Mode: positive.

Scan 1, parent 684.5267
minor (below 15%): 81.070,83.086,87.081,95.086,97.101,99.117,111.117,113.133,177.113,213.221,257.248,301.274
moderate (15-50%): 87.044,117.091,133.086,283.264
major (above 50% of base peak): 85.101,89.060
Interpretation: Ion C35H74NO11+, likely [M+NH4]+ of C35H70O11; structure open. Elutes at 7.9 min.
Ranked candidates for C35H70O11 [M+NH4]+: C=CCOCCOCCOCCOCCOCCOCCOCCOCCOCCOCCOCCCCCCCCCCCC: 0.44 | CCCCCCCCCCCCOCCOCCOCCOCCOCCOCCOCCOCCOCCOC1CCCCO1: 0.05 | CCCCCCCCCCCCOCCOCCOCCOCCOCCOCCOCCOCCOCCC(=O)OC(C)(C)C: 0.04 | other: 0.47
Peak formulas, by exact mass: m/z 301.274 C18H37O3+ | m/z 283.264 C18H35O2+ | m/z 257.248 C16H33O2+ | m/z 213.221 C14H29O+ | m/z 177.113 C8H17O4+ | m/z 133.086 C6H13O3+ | m/z 117.091 C6H13O2+ | m/z 113.133 C8H17+ | m/z 111.117 C8H15+ | m/z 99.117 C7H15+ | m/z 97.101 C7H13+ | m/z 95.086 C7H11+ | m/z 89.060 C4H9O2+ | m/z 87.081 C5H11O+ | m/z 87.044 C4H7O2+ | m/z 85.101 C6H13+ | m/z 83.086 C6H11+ | m/z 81.070 C6H9+

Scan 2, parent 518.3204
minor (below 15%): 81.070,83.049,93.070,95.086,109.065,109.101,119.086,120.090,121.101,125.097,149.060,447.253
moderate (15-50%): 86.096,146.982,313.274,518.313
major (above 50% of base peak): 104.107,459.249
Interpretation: Level 3: C24H50NO7P | [M+Na]+ | LPC 16:0 or isomer. (lysophosphatidylcholine). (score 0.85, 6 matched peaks). Elutes at 5.8 min.
Peak formulas, by exact mass: m/z 459.249 C21H41NaO7P+ (loss of C3H9N) | m/z 313.274 C19H37O3+ | m/z 146.982 C2H5NaO4P+ | m/z 109.101 C8H13+ | m/z 104.107 C5H14NO+ | m/z 95.086 C7H11+ | m/z 86.096 C5H12N+ | m/z 81.070 C6H9+

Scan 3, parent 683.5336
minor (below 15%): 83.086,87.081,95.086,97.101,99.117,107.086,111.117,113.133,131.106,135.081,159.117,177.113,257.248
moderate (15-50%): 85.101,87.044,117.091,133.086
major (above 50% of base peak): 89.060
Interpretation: Ion C36H75O11+, likely [M+H]+ of C36H74O11; structure open. Likely class: Organooxygen compounds. Elutes at 7.5 min.
Ranked candidates for C36H74O11 [M+H]+: CCCCCCCCCCCCOCCOCCOCCOCCOCCOCCOCCOCCOCCOCCOCCCC: 0.07 | CCCCCCCCCCCCCCCCOCCOCCOCCOCCOCCOCCOCCOCCOCCOCCO: 0.04 | CCCCCCCCCCCCOCCOCC(C)OCC(C)OCC(C)OCC(C)OCCOCCOCCOCCOCCO (in silico): 0.04 | CCCCCCCCCCCCOCC(C)OCC(C)OCC(C)OCC(C)OCCOCCOCCOCCOCCOCCO: 0.03 | other: 0.82
Peak formulas, by exact mass: m/z 257.248 C16H33O2+ | m/z 159.117 C12H15+ | m/z 135.081 C9H11O+ | m/z 133.086 C6H13O3+ | m/z 131.106 C7H15O2+ | m/z 117.091 C6H13O2+ | m/z 113.133 C8H17+ | m/z 111.117 C8H15+ | m/z 107.086 C8H11+ | m/z 99.117 C7H15+ | m/z 97.101 C7H13+ | m/z 95.086 C7H11+ | m/z 89.060 C4H9O2+ | m/z 87.081 C5H11O+ | m/z 87.044 C4H7O2+ | m/z 85.101 C6H13+ | m/z 83.086 C6H11+

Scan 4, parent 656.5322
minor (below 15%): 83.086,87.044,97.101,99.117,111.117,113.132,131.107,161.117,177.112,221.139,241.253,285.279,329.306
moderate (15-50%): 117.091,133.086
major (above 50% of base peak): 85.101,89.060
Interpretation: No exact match. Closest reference: Polidocanol, CCCCCCCCCCCCOCCOCCOCCOCCOCCOCCOCCOCCOCCO ([M+NH4]+ 600.4681), shifted by +56.0626 (+C4H8). Likely C34H70O10, observed as [M+NH4]+. The link is tentative. Elutes at 7.6 min.
Peak formulas, by exact mass: m/z 161.117 C8H17O3+ | m/z 117.091 C6H13O2+ | m/z 113.132 C8H17+ | m/z 111.117 C8H15+ | m/z 99.117 C7H15+ | m/z 97.101 C7H13+ | m/z 87.044 C4H7O2+ | m/z 85.101 C6H13+ | m/z 83.086 C6H11+

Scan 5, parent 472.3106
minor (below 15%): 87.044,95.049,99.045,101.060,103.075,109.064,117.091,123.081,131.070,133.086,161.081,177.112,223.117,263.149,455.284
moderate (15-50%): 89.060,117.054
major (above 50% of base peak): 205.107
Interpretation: Ion C21H46NO10+, likely [M+NH4]+ of C21H42O10; structure open. Elutes at 3.7 min.
Peak formulas, by exact mass: m/z 223.117 C9H19O6+ | m/z 205.107 C9H17O5+ | m/z 177.112 C8H17O4+ | m/z 161.081 C7H13O4+ | m/z 133.086 C6H13O3+ | m/z 131.070 C6H11O3+ | m/z 123.081 C8H11O+ | m/z 117.091 C6H13O2+ | m/z 117.054 C5H9O3+ | m/z 109.064 C7H9O+ | m/z 103.075 C5H11O2+ | m/z 101.060 C5H9O2+ | m/z 99.045 C5H7O2+ | m/z 95.049 C6H7O+ | m/z 89.060 C4H9O2+ | m/z 87.044 C4H7O2+

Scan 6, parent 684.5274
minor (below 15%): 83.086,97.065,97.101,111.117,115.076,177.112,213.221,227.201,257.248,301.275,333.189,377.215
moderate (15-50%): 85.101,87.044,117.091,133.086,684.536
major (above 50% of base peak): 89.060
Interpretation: Ion C35H74NO11+, likely [M+NH4]+ of C35H70O11; structure open. Elutes at 7.3 min.
Ranked candidates for C35H70O11 [M+NH4]+: C=CCOCCOCCOCCOCCOCCOCCOCCOCCOCCOCCOCCCCCCCCCCCC: 0.44 | CCCCCCCCCCCCOCCOCCOCCOCCOCCOCCOCCOCCOCCOC1CCCCO1: 0.05 | CCCCCCCCCCCCOCCOCCOCCOCCOCCOCCOCCOCCOCCC(=O)OC(C)(C)C: 0.04 | other: 0.47
Peak formulas, by exact mass: m/z 301.275 C18H37O3+ | m/z 257.248 C16H33O2+ | m/z 227.201 C14H27O2+ | m/z 213.221 C14H29O+ | m/z 177.112 C8H17O4+ | m/z 133.086 C6H13O3+ | m/z 117.091 C6H13O2+ | m/z 115.076 C6H11O2+ | m/z 111.117 C8H15+ | m/z 97.101 C7H13+ | m/z 97.065 C6H9O+ | m/z 89.060 C4H9O2+ | m/z 87.044 C4H7O2+ | m/z 85.101 C6H13+ | m/z 83.086 C6H11+

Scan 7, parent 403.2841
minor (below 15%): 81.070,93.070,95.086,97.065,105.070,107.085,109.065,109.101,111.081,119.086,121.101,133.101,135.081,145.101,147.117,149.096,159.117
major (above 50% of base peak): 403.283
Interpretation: The ion is best explained as C25H39O4+. Elutes at 5.5 min.
Peak formulas, by exact mass: m/z 403.283 precursor | m/z 159.117 C12H15+ | m/z 149.096 C10H13O+ | m/z 147.117 C11H15+ | m/z 145.101 C11H13+ | m/z 135.081 C9H11O+ | m/z 133.101 C10H13+ | m/z 121.101 C9H13+ | m/z 119.086 C9H11+ | m/z 111.081 C7H11O+ | m/z 109.101 C8H13+ | m/z 109.065 C7H9O+ | m/z 107.085 C8H11+ | m/z 105.070 C8H9+ | m/z 97.065 C6H9O+ | m/z 95.086 C7H11+ | m/z 93.070 C7H9+ | m/z 81.070 C6H9+

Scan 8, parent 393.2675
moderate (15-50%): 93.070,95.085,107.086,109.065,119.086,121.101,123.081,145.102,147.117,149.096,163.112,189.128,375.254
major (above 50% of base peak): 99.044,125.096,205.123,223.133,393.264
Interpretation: No annotation. Elutes at 4.8 min.

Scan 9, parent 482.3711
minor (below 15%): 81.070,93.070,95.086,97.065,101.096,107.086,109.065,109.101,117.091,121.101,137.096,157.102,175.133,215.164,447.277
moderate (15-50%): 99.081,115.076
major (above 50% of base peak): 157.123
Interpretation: Ion C24H52NO8+, likely [M+NH4]+ of C24H48O8; structure open. Elutes at 5.3 min.
Peak formulas, by exact mass: m/z 215.164 C12H23O3+ | m/z 175.133 C9H19O3+ | m/z 157.123 C9H17O2+ | m/z 137.096 C9H13O+ | m/z 121.101 C9H13+ | m/z 117.091 C6H13O2+ | m/z 115.076 C6H11O2+ | m/z 109.101 C8H13+ | m/z 109.065 C7H9O+ | m/z 107.086 C8H11+ | m/z 101.096 C6H13O+ | m/z 99.081 C6H11O+ | m/z 97.065 C6H9O+ | m/z 95.086 C7H11+ | m/z 93.070 C7H9+ | m/z 81.070 C6H9+

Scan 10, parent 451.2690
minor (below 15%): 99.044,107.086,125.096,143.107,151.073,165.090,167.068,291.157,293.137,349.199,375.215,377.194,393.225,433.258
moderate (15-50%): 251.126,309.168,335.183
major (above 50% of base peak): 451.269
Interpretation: No annotation. Elutes at 4.1 min.

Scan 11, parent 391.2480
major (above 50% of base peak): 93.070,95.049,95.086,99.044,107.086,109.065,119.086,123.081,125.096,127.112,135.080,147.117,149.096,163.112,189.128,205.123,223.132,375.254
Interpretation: Composition C23H35O5+; not identified further. Elutes at 4.5 min.
Peak formulas, by exact mass: m/z 223.132 C13H19O3+ | m/z 205.123 C13H17O2+ | m/z 189.128 C13H17O+ | m/z 163.112 C11H15O+ | m/z 149.096 C10H13O+ | m/z 147.117 C11H15+ | m/z 135.080 C9H11O+ | m/z 127.112 C8H15O+ | m/z 125.096 C8H13O+ | m/z 123.081 C8H11O+ | m/z 119.086 C9H11+ | m/z 109.065 C7H9O+ | m/z 107.086 C8H11+ | m/z 99.044 C5H7O2+ | m/z 95.086 C7H11+ | m/z 95.049 C6H7O+ | m/z 93.070 C7H9+

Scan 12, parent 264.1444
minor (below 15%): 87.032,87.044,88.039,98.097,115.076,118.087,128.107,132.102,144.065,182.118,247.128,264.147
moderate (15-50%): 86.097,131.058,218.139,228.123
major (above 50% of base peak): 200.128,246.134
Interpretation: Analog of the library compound (CC(C)CC(NC(C=O)C(O)C(O)C(O)CO)C(=O)O); mass difference -30.0106, -CH2O. That gives C11H21NO6 ([M+H]+). The formula is firmer than the structure. Elutes at 0.4 min.
Peak formulas, by exact mass: m/z 264.147 precursor | m/z 246.134 C11H20NO5+ (loss of H2O) | m/z 228.123 C11H18NO4+ (loss of 2 H2O) | m/z 218.139 C10H20NO4+ (loss of CH2O2) | m/z 200.128 C10H18NO3+ (loss of CH2O2 + H2O) | m/z 182.118 C10H16NO2+ (loss of CH6O4) | m/z 144.065 C6H10NO3+ | m/z 132.102 C6H14NO2+ | m/z 128.107 C7H14NO+ | m/z 98.097 C6H12N+ | m/z 88.039 C3H6NO2+ | m/z 87.044 C4H7O2+ | m/z 86.097 C5H12N+

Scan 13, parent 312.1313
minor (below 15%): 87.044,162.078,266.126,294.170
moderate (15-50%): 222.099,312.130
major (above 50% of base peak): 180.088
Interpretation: Ion C12H18N5O5+, likely [M+H]+ of C12H17N5O5; structure open. Likely class: Purine nucleosides. Elutes at 0.5 min.
Peak formulas, by exact mass: m/z 312.130 precursor | m/z 266.126 C11H16N5O3+ (loss of CH2O2) | m/z 222.099 C9H12N5O2+ (loss of C3H6O3) | m/z 180.088 C7H10N5O+ | m/z 162.078 C7H8N5+ | m/z 87.044 C4H7O2+

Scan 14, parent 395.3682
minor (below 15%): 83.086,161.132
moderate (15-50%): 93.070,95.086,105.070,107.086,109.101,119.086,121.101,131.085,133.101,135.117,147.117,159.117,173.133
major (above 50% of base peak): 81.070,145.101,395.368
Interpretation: Composition C29H47+; not identified further. Likely class: Steroids and steroid derivatives. Elutes at 7.1 min.
Peak formulas, by exact mass: m/z 395.368 precursor | m/z 173.133 C13H17+ | m/z 161.132 C12H17+ | m/z 159.117 C12H15+ | m/z 147.117 C11H15+ | m/z 145.101 C11H13+ | m/z 135.117 C10H15+ | m/z 133.101 C10H13+ | m/z 131.085 C10H11+ | m/z 121.101 C9H13+ | m/z 119.086 C9H11+ | m/z 109.101 C8H13+ | m/z 107.086 C8H11+ | m/z 105.070 C8H9+ | m/z 95.086 C7H11+ | m/z 93.070 C7H9+ | m/z 83.086 C6H11+ | m/z 81.070 C6H9+

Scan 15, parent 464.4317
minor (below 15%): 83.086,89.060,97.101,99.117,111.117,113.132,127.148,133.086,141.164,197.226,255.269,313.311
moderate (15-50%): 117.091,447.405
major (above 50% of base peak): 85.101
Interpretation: Ion C26H58NO5+, likely [M+NH4]+ of C26H54O5; structure open. Likely class: Organooxygen compounds. Elutes at 8.4 min.
Ranked candidates for C26H54O5 [M+NH4]+: CCCCCCCCCCCCCCOCC(C)OCC(C)OCC(C)OCC(C)O (in silico): 0.19 | other: 0.81
Peak formulas, by exact mass: m/z 447.405 C26H55O5+ (loss of NH3) | m/z 255.269 C17H35O+ | m/z 197.226 C14H29+ | m/z 117.091 C6H13O2+ | m/z 113.132 C8H17+ | m/z 111.117 C8H15+ | m/z 99.117 C7H15+ | m/z 97.101 C7H13+ | m/z 85.101 C6H13+ | m/z 83.086 C6H11+

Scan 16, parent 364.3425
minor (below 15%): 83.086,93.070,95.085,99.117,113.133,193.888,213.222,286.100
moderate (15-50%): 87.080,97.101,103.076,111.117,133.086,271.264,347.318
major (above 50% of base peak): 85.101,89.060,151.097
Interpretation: Ion C20H46NO4+, likely [M+NH4]+ of C20H42O4; structure open. Likely class: Organooxygen compounds. Elutes at 7.3 min.
Ranked candidates for C20H42O4 [M+NH4]+: 2-[2-(2-tetradecoxyethoxy)ethoxy]ethanol, CCCCCCCCCCCCCCOCCOCCOCCO: 0.10 | CCCCCCCCCCCCOCCOCC(C)OCC(C)O (in silico): 0.06 | other: 0.84
Peak formulas, by exact mass: m/z 271.264 C17H35O2+ (loss of C3H11NO2) | m/z 151.097 C6H15O4+ | m/z 113.133 C8H17+ | m/z 111.117 C8H15+ | m/z 103.076 C5H11O2+ | m/z 99.117 C7H15+ | m/z 97.101 C7H13+ | m/z 95.085 C7H11+ | m/z 93.070 C7H9+ | m/z 87.080 C5H11O+ | m/z 85.101 C6H13+ | m/z 83.086 C6H11+

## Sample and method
Study organism: Homo sapiens
MS platform: Q Exactive
Setting: house
Material: surface swab
Extract: ethanol
Data set: Homechem LCMS data
Repository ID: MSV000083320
